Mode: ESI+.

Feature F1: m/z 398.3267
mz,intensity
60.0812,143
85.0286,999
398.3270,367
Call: Fragments are those of a acylcarnitine. Mass fits CAR 16:1, C23H43NO4, as [M+H]+. The chain is known only by its carbons and double bonds. Retention 363 s.

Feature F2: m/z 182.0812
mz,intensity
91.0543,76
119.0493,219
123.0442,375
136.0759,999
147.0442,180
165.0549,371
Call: Fragment formulas: 136.0759 C8H10NO+, 123.0442 C7H7O2+. Tyrosine, C9H11NO3, [M+H]+, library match (level 2). SMILES NC(Cc1ccc(O)cc1)C(=O)O. (Carboxylic acids and derivatives). Retention 21 s.

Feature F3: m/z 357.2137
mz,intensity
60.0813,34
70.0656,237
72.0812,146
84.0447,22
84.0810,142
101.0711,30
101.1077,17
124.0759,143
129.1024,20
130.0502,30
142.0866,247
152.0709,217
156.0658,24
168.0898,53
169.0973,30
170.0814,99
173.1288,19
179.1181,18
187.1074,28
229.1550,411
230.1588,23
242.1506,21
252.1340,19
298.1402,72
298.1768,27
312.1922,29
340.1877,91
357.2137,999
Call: Not annotated. Retention 18 s.

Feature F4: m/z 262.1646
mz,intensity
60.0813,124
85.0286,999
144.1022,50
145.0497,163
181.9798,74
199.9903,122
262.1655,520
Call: Fragments are those of a acylcarnitine. Mass fits CAR 5:0;O, C12H23NO5, as [M+H]+. Retention 22 s.

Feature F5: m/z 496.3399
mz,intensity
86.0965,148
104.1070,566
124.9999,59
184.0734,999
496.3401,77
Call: Level 3: LPC 16:0 | C24H50NO7P | [M+H]+. Retention 369 s.

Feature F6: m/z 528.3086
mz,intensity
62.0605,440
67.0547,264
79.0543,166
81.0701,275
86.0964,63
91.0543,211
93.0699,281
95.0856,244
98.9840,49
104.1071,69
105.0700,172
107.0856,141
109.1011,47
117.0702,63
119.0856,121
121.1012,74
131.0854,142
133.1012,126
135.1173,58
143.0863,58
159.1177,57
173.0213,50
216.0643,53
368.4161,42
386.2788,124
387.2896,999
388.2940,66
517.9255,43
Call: [M+H]+ of LPE 22:5, C27H46NO7P (rule-based lipid annotation). Retention 367 s.

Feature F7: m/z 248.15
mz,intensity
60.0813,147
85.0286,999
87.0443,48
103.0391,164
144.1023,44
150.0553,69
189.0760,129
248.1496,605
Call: Fragment formulas: 103.0391 C4H7O3+, 85.0286 C4H5O2+. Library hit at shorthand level: CAR 4:0;O | C11H21NO5 | [M+H]+. Retention 20 s.

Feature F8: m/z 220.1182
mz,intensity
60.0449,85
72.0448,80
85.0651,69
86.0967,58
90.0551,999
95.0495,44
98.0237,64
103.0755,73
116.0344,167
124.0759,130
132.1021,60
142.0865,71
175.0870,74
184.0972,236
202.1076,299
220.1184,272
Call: Neutral formula C9H17NO5 ([M+H]+); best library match pantothenic acid, SMILES CC(C)(CO)C(O)C(=O)NCCC(=O)O. Retention 30 s.

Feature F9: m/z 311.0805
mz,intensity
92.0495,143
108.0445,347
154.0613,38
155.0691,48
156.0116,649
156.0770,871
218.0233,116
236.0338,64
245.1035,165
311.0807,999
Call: Level 2: Sulfadimethoxine | C12H14N4O4S | [M+H]+ | COc1cc(NS(=O)(=O)c2ccc(N)cc2)nc(OC)n1 Alternative with the same formula: Sulfadoxine (COc1ncnc(NS(=O)(=O)c2ccc(N)cc2)c1OC). Class: Benzene and substituted derivatives. Retention 213 s.

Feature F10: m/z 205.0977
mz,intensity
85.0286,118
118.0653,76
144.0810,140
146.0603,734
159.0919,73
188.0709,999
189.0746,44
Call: Neutral losses: H3N (ammonia) to 188.0709, CH2O2 (formic acid (or H2O + CO)) to 159.0919. Marker ions: 159.0919 tryptophan immonium. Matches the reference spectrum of Tryptophan. Formula C11H12N2O2, ion [M+H]+, structure NC(Cc1c[nH]c2ccccc12)C(=O)O. The spectrum does not separate it from O=C(O)CNCc1c[nH]c2ccccc12. Retention 45 s.

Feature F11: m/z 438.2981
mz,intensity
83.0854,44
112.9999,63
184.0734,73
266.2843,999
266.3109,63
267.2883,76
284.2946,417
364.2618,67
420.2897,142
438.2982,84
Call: [M+H]+ of LPE O-16:1, C21H44NO6P; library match, given at the level the spectrum supports. Double-bond position and branching are not determined. (ether lysophosphatidylethanolamine). Retention 377 s.

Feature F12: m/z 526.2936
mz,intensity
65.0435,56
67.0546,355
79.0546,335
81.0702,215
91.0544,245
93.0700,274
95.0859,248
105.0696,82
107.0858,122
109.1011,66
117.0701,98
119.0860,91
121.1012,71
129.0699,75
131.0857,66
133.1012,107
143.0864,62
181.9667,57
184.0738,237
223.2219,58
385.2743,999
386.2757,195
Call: Precursor ion composition C27H45NO7P+; no structure assigned. Retention 348 s.

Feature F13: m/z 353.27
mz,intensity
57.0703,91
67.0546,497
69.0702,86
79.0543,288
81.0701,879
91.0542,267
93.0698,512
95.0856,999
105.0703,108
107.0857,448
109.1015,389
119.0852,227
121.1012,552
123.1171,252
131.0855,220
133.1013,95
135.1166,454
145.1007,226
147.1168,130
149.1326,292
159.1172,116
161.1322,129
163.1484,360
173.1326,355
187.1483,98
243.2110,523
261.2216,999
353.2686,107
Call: Lipid MG 18:3 (C21H36O4, [M+H]+), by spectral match. Retention 347 s.

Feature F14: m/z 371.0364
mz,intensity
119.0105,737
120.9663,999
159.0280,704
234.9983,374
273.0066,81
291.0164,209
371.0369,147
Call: Level 2: Inosine-5'-monophosphate | C10H13N4O8P | [M+Na]+ | O=P(O)(O)OCC1OC(n2cnc3c(O)ncnc32)C(O)C1O. Belongs to Purine nucleotides. Retention 20 s.

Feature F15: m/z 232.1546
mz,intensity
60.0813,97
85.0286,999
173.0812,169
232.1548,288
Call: Fragments: 173.0812 C8H13O4+, 85.0286 C4H5O2+, 60.0813 C3H10N+. Fragments are those of a acylcarnitine. Mass fits CAR 4:0, C11H21NO4, as [M+H]+. Retention 32 s.

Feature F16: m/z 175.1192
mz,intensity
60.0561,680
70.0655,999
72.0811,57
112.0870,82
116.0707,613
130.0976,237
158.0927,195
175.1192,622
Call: Peaks explained: 158.0927 C6H12N3O2+, 130.0976 C5H12N3O+, 116.0707 C5H10NO2+, 70.0655 C4H8N+. Arginine, C6H14N4O2, [M+H]+, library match (level 2). SMILES N=C(N)NCCCC(N)C(=O)O. Retention 12 s.

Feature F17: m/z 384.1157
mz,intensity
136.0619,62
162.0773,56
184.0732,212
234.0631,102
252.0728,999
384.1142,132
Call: [M+H]+ of C14H17N5O8. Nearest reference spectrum S-N6-succinyladenosine, O=C(O)CC(Nc1ncnc2c1ncn2C1OC(CO)C(O)C1O)C(=O)O; the fit is partial, so an isomer is as likely. Class: Nucleosides, nucleotides, and analogues / Purine nucleosides. Retention 32 s.

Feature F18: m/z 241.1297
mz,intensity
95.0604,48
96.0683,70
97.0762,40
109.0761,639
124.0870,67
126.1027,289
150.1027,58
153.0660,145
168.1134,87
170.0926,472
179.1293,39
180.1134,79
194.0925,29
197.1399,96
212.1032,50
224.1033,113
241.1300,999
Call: Neutral formula C10H16N4O3 ([M+H]+); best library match Anserine, SMILES Cn1cncc1CC(NC(=O)CCN)C(=O)O. Belongs to Organic acids and derivatives / Peptidomimetics. Retention 14 s.

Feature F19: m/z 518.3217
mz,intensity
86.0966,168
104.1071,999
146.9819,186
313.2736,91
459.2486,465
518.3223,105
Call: The precursor loses C3H9N (trimethylamine) to 459.2486. Characteristic ions: 104.1071 choline. C24H50NO7P, seen as [M+Na]+: LPC 16:0. Retention 376 s.

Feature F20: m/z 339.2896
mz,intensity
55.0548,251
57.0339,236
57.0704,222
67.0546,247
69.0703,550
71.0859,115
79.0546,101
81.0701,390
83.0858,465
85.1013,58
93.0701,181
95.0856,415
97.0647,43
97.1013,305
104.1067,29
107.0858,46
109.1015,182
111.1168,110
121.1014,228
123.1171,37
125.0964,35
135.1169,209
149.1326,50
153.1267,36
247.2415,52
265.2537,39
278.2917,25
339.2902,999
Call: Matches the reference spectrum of MG 18:1: C21H40O4, ion [M+H-H2O]+. Retention 373 s.

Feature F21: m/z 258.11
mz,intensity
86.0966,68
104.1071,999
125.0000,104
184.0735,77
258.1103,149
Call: [M]+ of Glycero-3-phosphocholine (C8H21NO6P); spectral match. C[N+](C)(C)CCOP(=O)(O)OCC(O)CO. Belongs to Lipids and lipid-like molecules / Glycerophospholipids. Retention 16 s.

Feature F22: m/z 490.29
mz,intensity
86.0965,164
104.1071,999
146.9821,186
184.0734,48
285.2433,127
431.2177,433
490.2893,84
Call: Fragment formulas: 431.2177 C19H37NaO7P+, 146.9821 C2H5NaO4P+, 104.1071 C5H14NO+. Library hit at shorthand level: LPC 14:0 | C22H46NO7P | [M+Na]+. Retention 334 s.

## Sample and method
Species: Mus musculus
Mass spectrometer: Q Exactive
Extract: methanol-water (1:1)
Method: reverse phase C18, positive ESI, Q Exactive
Title: ABX 3D Mouse Plates 1-16
Tags: 3DMouse
